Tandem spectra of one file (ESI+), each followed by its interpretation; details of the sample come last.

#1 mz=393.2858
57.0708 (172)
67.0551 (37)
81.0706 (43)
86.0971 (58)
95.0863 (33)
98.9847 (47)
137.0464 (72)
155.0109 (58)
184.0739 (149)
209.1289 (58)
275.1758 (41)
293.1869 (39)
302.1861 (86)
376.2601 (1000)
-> Tentative composition C21H37N4O3+. RT 170 s.
Ranked candidates for C21H33N3O3 [M+NH4]+: 0.29 CC(C)(C)C(=O)Nc1cc(NC(=O)C(C)(C)C)cc(NC(=O)C(C)(C)C)c1; 0.71 other
Peak formulas, by exact mass: 57.0708: C4H9+; 81.0706: C6H9+; 86.0971: C5H12N+; 137.0464: C5H5N4O+; 209.1289: C11H17N2O2+; 376.2601: C21H34N3O3+ (NH3 lost)

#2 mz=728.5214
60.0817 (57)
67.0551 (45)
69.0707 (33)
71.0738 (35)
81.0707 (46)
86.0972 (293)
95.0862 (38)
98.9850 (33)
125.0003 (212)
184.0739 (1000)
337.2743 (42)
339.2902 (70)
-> C40H75NO8P+; most likely C40H74NO8P as [M+H]+. No structure assigned. RT 215 s.
Peak formulas, by exact mass: 60.0817: C3H10N+; 67.0551: C5H7+; 81.0707: C6H9+; 86.0972: C5H12N+; 125.0003: C2H6O4P+; 184.0739: C5H15NO4P+; 337.2743: C21H37O3+; 339.2902: C21H39O3+

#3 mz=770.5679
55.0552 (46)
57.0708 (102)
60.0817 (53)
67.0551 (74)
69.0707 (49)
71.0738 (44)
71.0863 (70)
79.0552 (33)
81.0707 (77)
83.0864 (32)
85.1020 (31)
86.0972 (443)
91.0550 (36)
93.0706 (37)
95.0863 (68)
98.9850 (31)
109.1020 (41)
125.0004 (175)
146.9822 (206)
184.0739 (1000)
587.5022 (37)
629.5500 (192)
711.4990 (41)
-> The ion is C43H81NO8P+. RT 275 s.
Peak formulas, by exact mass: 55.0552: C4H7+; 57.0708: C4H9+; 60.0817: C3H10N+; 67.0551: C5H7+; 69.0707: C5H9+; 71.0863: C5H11+; 81.0707: C6H9+; 86.0972: C5H12N+; 95.0863: C7H11+; 109.1020: C8H13+; 125.0004: C2H6O4P+; 184.0739: C5H15NO4P+; 711.4990: C40H72O8P+ (C3H9N lost)

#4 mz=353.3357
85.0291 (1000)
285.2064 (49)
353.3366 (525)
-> Unassigned. RT 175 s.

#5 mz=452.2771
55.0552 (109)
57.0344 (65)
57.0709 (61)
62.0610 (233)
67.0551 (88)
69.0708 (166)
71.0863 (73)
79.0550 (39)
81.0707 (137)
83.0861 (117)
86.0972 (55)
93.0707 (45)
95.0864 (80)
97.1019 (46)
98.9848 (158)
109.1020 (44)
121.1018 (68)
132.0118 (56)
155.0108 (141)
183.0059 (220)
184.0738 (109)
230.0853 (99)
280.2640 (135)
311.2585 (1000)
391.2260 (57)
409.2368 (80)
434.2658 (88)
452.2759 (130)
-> The ion is C21H43NO7P+. Likely class: Glycerophospholipids. RT 171 s.
Peak formulas, by exact mass: 55.0552: C4H7+; 57.0344: C3H5O+; 57.0709: C4H9+; 62.0610: C2H8NO+; 67.0551: C5H7+; 69.0708: C5H9+; 71.0863: C5H11+; 81.0707: C6H9+; 83.0861: C6H11+; 86.0972: C5H12N+; 93.0707: C7H9+; 95.0864: C7H11+; 97.1019: C7H13+; 98.9848: H4O4P+; 109.1020: C8H13+; 121.1018: C9H13+; 155.0108: C3H8O5P+; 183.0059: C4H8O6P+; 184.0738: C5H15NO4P+; 280.2640: C18H34NO+; 311.2585: C19H35O3+; 391.2260: C19H36O6P+ (C2H7NO lost); 409.2368: C19H38O7P+ (C2H5N lost); 452.2759: C21H43NO7P+ (precursor)

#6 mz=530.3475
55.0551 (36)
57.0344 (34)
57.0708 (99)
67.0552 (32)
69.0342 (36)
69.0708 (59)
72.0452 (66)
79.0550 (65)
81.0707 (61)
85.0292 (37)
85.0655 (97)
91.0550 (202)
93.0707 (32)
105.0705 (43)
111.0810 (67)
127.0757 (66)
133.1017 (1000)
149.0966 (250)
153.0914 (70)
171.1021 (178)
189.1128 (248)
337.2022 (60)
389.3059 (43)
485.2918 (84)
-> C31H48NO6+; most likely C31H44O6 as [M+NH4]+. No structure assigned. RT 192 s.
Peak formulas, by exact mass: 57.0708: C4H9+; 69.0708: C5H9+; 79.0550: C6H7+; 81.0707: C6H9+; 85.0655: C5H9O+; 91.0550: C7H7+; 105.0705: C8H9+; 111.0810: C7H11O+; 127.0757: C7H11O2+; 133.1017: C10H13+; 149.0966: C10H13O+; 153.0914: C9H13O2+; 171.1021: C9H15O3+; 189.1128: C9H17O4+; 337.2022: C19H29O5+; 389.3059: C25H41O3+; 485.2918: C29H41O6+ (C2H7N lost)

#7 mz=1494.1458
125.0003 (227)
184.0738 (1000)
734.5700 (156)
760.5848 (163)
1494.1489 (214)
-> Unknown. RT 270 s.

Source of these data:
Sample origin: Mus musculus
MS platform: Q Exactive Plus
Latitude and longitude as deposited: 35.19 N, 97.44 W
Material: lung tissue
Treatment: influenza A virus infection
Health: influenza
Extract: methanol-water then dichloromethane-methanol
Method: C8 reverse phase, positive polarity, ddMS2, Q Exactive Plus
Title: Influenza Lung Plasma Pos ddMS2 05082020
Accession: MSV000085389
